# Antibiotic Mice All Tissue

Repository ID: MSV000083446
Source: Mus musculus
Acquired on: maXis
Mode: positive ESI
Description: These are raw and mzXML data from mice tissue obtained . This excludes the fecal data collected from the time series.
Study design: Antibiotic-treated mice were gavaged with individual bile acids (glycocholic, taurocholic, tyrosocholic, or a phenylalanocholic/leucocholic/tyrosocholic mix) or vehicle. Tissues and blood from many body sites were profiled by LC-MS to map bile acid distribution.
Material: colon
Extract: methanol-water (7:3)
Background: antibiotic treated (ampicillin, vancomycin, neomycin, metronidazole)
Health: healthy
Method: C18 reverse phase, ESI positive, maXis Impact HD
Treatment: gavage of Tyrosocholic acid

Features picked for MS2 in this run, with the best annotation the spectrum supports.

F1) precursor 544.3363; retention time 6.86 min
86.0960, Intensität 5 [C5H12N+]
104.1063, Intensität 58 [C5H14NO+]
105.1113, Intensität 6
146.9804, Intensität 43 [C2H5NaO4P+]
184.0716, Intensität 10
339.2860, Intensität 27
340.2881, Intensität 8
485.2614, Intensität 100 [C23H43NaO7P+ (loss of C3H9N)]
486.2640, Intensität 27
487.2650, Intensität 6
544.3319, Intensität 8 [C26H52NNaO7P+ (precursor)]
Result: C26H52NNaO7P+; most likely C26H52NO7P as [M+Na]+. No structure assigned.

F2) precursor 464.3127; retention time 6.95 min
95.0855, Intensität 5 [C7H11+]
98.9827, Intensität 7 [H4O4P+]
155.0099, Intensität 7 [C3H8O5P+]
292.2982, Intensität 100 [C20H38N+ (loss of C3H9O6P)]
293.3017, Intensität 25
310.3094, Intensität 28 [C20H40NO+ (loss of C3H7O5P)]
311.3097, Intensität 5
390.2773, Intensität 5
464.3127, Intensität 3 [C23H47NO6P+ (precursor)]
Result: The ion is C23H47NO6P+. Likely class: Glycerophospholipids.

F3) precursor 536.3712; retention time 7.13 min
104.1065, Intensität 18 [C5H14NO+]
105.1111, Intensität 6
184.0729, Intensität 100 [C5H15NO4P+]
185.0766, Intensität 11
536.3656, Intensität 6 [C27H55NO7P+ (precursor)]
Result: Lipid: LPC 19:1 (C27H54NO7P, [M+H]+).

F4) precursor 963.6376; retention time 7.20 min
341.3030, Intensität 26 [C21H41O3+]
342.3070, Intensität 7
421.2665, Intensität 3
464.3134, Intensität 16
465.3171, Intensität 4
482.3215, Intensität 100
483.3248, Intensität 25
484.3268, Intensität 4
Result: The ion is C46H97N2O14P2+.

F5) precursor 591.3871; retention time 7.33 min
113.0216, Intensität 3
123.1147, Intensität 3
137.0987, Intensität 4
141.0120, Intensität 4
151.0747, Intensität 100 [C9H11O2+]
152.0792, Intensität 14
165.0897, Intensität 5 [C10H13O2+]
175.0755, Intensität 18 [C11H11O2+]
176.0802, Intensität 5
177.0883, Intensität 7
187.1117, Intensität 5 [C13H15O+]
191.1057, Intensität 36 [C12H15O2+]
192.1106, Intensität 6
205.1225, Intensität 14 [C13H17O2+]
206.1216, Intensität 7
216.0742, Intensität 4
217.0853, Intensität 15 [C13H13O3+]
219.1336, Intensität 4
227.1435, Intensität 5
291.0864, Intensität 9 [C15H15O6+]
309.0978, Intensität 4
480.3615, Intensität 8
481.3536, Intensität 5
482.3489, Intensität 4
Result: The ion is C34H55O8+.

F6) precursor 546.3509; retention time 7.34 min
86.0952, Intensität 6 [C5H12N+]
104.1066, Intensität 53 [C5H14NO+]
105.1106, Intensität 6
146.9814, Intensität 36 [C2H5NaO4P+]
184.0706, Intensität 9
341.3056, Intensität 25
342.3066, Intensität 6
443.2517, Intensität 4
487.2774, Intensität 100 [C23H45NaO7P+ (loss of C3H9N)]
488.2794, Intensität 25
489.2849, Intensität 5
546.3580, Intensität 8
Result: [M+Na]+ of LPC 18:0, C26H54NO7P; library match, given at the level the spectrum supports.

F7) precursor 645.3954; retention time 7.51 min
95.0827, Intensität 4
102.0950, Intensität 6
104.1142, Intensität 4
135.1223, Intensität 5
144.0715, Intensität 3
155.1160, Intensität 4
165.0892, Intensität 6
181.0089, Intensität 8
187.0694, Intensität 3
199.0201, Intensität 19 [C6H8NaO6+]
217.0184, Intensität 3
217.1115, Intensität 3
218.1922, Intensität 3
262.0932, Intensität 3
292.1089, Intensität 4
319.2192, Intensität 9
335.2172, Intensität 6 [C18H32NaO4+]
336.1962, Intensität 3
395.3736, Intensität 3
469.3678, Intensität 100 [C31H49O3+ (loss of C4H9NaO6)]
470.3051, Intensität 6
470.3598, Intensität 31
471.3633, Intensität 7
506.3569, Intensität 4
585.3002, Intensität 4
627.3817, Intensität 4 [C35H56NaO8+ (loss of H2O)]
627.4321, Intensität 3
645.3990, Intensität 9 [C35H58NaO9+ (precursor)]
Result: C35H58NaO9+; most likely C35H58O9 as [M+Na]+. No structure assigned.

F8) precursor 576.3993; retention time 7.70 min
95.0856, Intensität 5 [C7H11+]
104.1064, Intensität 19 [C5H14NO+]
105.1114, Intensität 4
124.9969, Intensität 11
184.0723, Intensität 100 [C5H15NO4P+]
185.0789, Intensität 6
258.1155, Intensität 6
Result: [M+H]+ of LPC 22:2, C30H58NO7P (rule-based lipid annotation).

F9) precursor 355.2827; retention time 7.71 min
79.0551, Intensität 15
81.0666, Intensität 25
82.0749, Intensität 11
83.0864, Intensität 10
85.0659, Intensität 8
91.0537, Intensität 53 [C7H7+]
93.0697, Intensität 43 [C7H9+]
95.0853, Intensität 100 [C7H11+]
96.0886, Intensität 6
97.0629, Intensität 22
97.1020, Intensität 7
99.0803, Intensität 6 [C6H11O+]
105.0665, Intensität 24
107.0844, Intensität 34 [C8H11+]
109.1011, Intensität 86 [C8H13+]
110.1007, Intensität 5
119.0839, Intensität 30
120.0859, Intensität 11
121.1009, Intensität 15 [C9H13+]
123.1170, Intensität 9 [C9H15+]
125.0928, Intensität 6
133.1003, Intensität 29 [C10H13+]
134.1028, Intensität 6
135.1143, Intensität 36
137.1313, Intensität 8 [C10H17+]
138.1346, Intensität 6
139.1138, Intensität 7
147.1157, Intensität 32 [C11H15+]
149.1276, Intensität 5
151.1490, Intensität 7
161.1301, Intensität 25
165.0193, Intensität 4
175.1461, Intensität 24
245.2240, Intensität 12 [C18H29+ (loss of C3H10O4)]
263.2344, Intensität 13 [C18H31O+ (loss of C3H8O3)]
337.2766, Intensität 6
Result: C21H39O4+; most likely C21H38O4 as [M+H]+. No structure assigned. Likely class: Fatty Acyls.

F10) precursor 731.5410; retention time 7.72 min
184.0726, Intensität 25 [C9H12O4+•]
377.2653, Intensität 100
378.2693, Intensität 24
Result: The ion is C42H76NaO8+.

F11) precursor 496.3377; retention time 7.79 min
104.1057, Intensität 19 [C5H14NO+]
105.1137, Intensität 4
116.0132, Intensität 4
123.0410, Intensität 4
140.0696, Intensität 23 [C7H10NO2+]
143.1425, Intensität 4
164.0114, Intensität 4
167.1067, Intensität 4
184.0719, Intensität 100 [C5H15NO4P+]
185.0805, Intensität 5 [C9H13O4+]
193.1595, Intensität 4
203.1770, Intensität 4
206.9929, Intensität 4
209.1390, Intensität 5
213.1217, Intensität 4
217.0487, Intensität 4
258.1107, Intensität 5
330.1499, Intensität 5
331.1657, Intensität 6
333.2691, Intensität 4
363.1580, Intensität 6
364.1569, Intensität 4
374.1981, Intensität 4
478.3230, Intensität 4
496.3322, Intensität 7 [C24H51NO7P+ (precursor)]
Result: LPC 16:0, C24H50NO7P, [M+H]+; lysophosphatidylcholine by its class-specific fragments.

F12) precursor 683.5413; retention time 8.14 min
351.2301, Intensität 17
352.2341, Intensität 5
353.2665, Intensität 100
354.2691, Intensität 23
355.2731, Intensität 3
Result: The ion is C38H76NaO8+.

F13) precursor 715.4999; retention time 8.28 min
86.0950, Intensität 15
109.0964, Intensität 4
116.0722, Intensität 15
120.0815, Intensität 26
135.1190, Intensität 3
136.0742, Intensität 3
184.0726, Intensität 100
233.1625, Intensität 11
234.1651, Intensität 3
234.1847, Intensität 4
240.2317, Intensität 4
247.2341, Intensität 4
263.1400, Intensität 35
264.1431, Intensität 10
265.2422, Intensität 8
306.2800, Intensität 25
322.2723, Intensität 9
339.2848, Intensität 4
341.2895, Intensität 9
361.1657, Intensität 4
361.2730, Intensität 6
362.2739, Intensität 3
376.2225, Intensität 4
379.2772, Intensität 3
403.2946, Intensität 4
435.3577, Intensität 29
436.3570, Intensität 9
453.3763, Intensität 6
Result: No confident match or formula.

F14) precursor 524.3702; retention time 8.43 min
81.0693, Intensität 3
98.9833, Intensität 6 [H4O4P+]
104.1065, Intensität 14 [C5H14NO+]
169.1003, Intensität 3
173.0208, Intensität 5 [C3H10O6P+]
184.0721, Intensität 100 [C5H15NO4P+]
185.0770, Intensität 9
187.1546, Intensität 3
196.0366, Intensität 3
196.9263, Intensität 4
259.1175, Intensität 4
341.3015, Intensität 11 [C21H41O3+ (loss of C5H14NO4P)]
342.3058, Intensität 4
506.3686, Intensität 4
524.3737, Intensität 3 [C26H55NO7P+ (precursor)]
Result: LPC 18:0, C26H54NO7P, [M+H]+; lysophosphatidylcholine by its class-specific fragments. Branching and the place of the chain on the backbone are not determined.

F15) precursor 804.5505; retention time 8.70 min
86.0979, Intensität 6
146.9817, Intensität 29
164.9913, Intensität 4
184.0726, Intensität 100 [C5H15NO4P+]
599.4814, Intensität 4
621.4826, Intensität 11
622.4856, Intensität 7
623.4988, Intensität 11
745.4759, Intensität 13 [C43H70O8P+ (loss of C3H9N)]
747.4906, Intensität 6 [C43H72O8P+ (loss of C3H7N)]
748.5051, Intensität 4
749.4909, Intensität 3
804.5394, Intensität 11
Result: [M+H]+ of PC 38:7, C46H78NO8P.

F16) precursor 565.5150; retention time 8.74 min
93.0693, Intensität 9 [C7H9+]
95.0849, Intensität 32 [C7H11+]
97.0626, Intensität 8
104.1029, Intensität 10
105.0734, Intensität 10
107.0860, Intensität 18 [C8H11+]
109.1013, Intensität 10 [C8H13+]
121.0998, Intensität 28 [C9H13+]
135.1151, Intensität 44
139.1124, Intensität 30
149.1314, Intensität 57 [C11H17+]
150.1360, Intensität 8
153.1232, Intensität 11
154.1259, Intensität 8
157.1012, Intensität 10 [C12H13+]
163.1476, Intensität 33 [C12H19+]
165.1620, Intensität 11
177.1657, Intensität 17
181.1589, Intensität 28 [C12H21O+]
184.0713, Intensität 18
191.1803, Intensität 10
194.1989, Intensität 8
195.1730, Intensität 8 [C13H23O+]
205.1952, Intensität 16 [C15H25+]
209.1861, Intensität 8
227.1972, Intensität 8
247.2417, Intensität 91 [C18H31+]
248.2431, Intensität 13
265.2513, Intensität 100 [C18H33O+]
266.2538, Intensität 15
282.2797, Intensität 12
310.3096, Intensität 7
311.3076, Intensität 8
502.7894, Intensität 7
529.5020, Intensität 9
530.5081, Intensität 7
Result: The ion is C36H69O4+.

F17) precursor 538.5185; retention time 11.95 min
82.0574, Intensität 3
95.0861, Intensität 3
135.0002, Intensität 4
139.9693, Intensität 4
182.9630, Intensität 3
252.2712, Intensität 11
253.2765, Intensität 6
264.2314, Intensität 6 [C17H30NO+]
264.2692, Intensität 100
265.2708, Intensität 25
282.2791, Intensität 15 [C18H36NO+]
283.2903, Intensität 7
Result: Lipid: Cer 18:1;O2/16:0 (C34H67NO3, [M+H]+).
